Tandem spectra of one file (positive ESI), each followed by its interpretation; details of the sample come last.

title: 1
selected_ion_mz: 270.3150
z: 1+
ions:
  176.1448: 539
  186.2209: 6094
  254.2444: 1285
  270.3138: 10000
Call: Composition C18H40N+; not identified further. Likely class: Organonitrogen compounds. (p = 0.98). Eluted at 676 s.
Peaks: 186.2209: C12H28N+ (C6H12 lost); 270.3138: precursor

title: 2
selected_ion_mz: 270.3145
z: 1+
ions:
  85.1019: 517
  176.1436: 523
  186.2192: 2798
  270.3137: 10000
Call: Composition C18H40N+; not identified further. Likely class: Organonitrogen compounds. (p = 1.00). Eluted at 724 s.
Peaks: 85.1019: C6H13+; 186.2192: C12H28N+ (C6H12 lost); 270.3137: precursor

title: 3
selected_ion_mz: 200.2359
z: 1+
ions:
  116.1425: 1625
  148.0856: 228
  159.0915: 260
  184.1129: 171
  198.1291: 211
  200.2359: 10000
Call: Composition C13H30N+; not identified further. Likely class: Organonitrogen compounds. (p = 0.91). Eluted at 727 s.
Peaks: 116.1425: C7H18N+ (C6H12 lost); 200.2359: precursor

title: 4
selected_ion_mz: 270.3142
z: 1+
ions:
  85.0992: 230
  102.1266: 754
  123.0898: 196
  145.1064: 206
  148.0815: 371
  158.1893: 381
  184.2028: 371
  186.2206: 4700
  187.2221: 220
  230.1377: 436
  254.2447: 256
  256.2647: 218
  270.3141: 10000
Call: Composition C18H40N+; not identified further. Likely class: Organonitrogen compounds. (p = 1.00). Eluted at 729 s.
Peaks: 85.0992: C6H13+; 102.1266: C6H16N+; 158.1893: C10H24N+; 184.2028: C12H26N+ (C6H14 lost); 186.2206: C12H28N+ (C6H12 lost); 270.3141: precursor

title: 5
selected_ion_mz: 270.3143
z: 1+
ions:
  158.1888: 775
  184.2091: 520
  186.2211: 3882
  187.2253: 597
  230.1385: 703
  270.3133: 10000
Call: Composition C18H40N+; not identified further. Likely class: Organonitrogen compounds. (p = 1.00). Eluted at 675 s.
Peaks: 158.1888: C10H24N+; 186.2211: C12H28N+ (C6H12 lost); 270.3133: precursor

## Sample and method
Species: Homo sapiens
Mass spectrometer: maXis
Preparation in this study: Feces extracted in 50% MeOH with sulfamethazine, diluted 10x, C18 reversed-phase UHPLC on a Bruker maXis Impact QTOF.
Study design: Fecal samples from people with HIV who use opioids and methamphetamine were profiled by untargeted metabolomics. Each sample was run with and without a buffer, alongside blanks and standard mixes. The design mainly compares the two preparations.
Treatment: no buffer
Material: feces
Method: C18 RP-UHPLC, Bruker maXis Impact
Extract: 50% methanol
Clinical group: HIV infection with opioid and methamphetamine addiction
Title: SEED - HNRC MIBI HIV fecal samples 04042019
Keywords: CMI, SEED, HIV, fecal, Human
